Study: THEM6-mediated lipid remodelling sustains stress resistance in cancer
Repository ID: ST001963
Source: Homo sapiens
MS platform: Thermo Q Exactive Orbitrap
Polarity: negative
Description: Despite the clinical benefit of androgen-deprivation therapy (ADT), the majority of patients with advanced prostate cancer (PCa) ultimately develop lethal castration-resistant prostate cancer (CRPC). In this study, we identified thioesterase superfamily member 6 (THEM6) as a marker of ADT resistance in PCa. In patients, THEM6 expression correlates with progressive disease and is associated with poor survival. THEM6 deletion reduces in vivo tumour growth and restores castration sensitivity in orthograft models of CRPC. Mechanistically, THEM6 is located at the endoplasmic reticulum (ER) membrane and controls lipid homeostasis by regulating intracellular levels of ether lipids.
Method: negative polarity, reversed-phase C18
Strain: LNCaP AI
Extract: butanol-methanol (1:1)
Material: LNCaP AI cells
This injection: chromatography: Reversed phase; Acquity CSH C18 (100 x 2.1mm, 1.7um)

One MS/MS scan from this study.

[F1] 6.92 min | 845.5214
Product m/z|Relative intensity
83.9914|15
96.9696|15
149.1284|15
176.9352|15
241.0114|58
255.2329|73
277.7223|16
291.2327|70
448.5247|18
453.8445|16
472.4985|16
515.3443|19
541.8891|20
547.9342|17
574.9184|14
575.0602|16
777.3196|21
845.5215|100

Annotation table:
F1 (845.5214): Head-group and chain ions give phosphatidylinositol: PI 16:0_19:3, C44H79O13P, [M-H]-.
Fragment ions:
- 96.9696 H2O4P-
- 241.0114 C6H10O8P-
- 255.2329 C16H31O2-
- 291.2327 C19H31O2-
- 845.5215 precursor
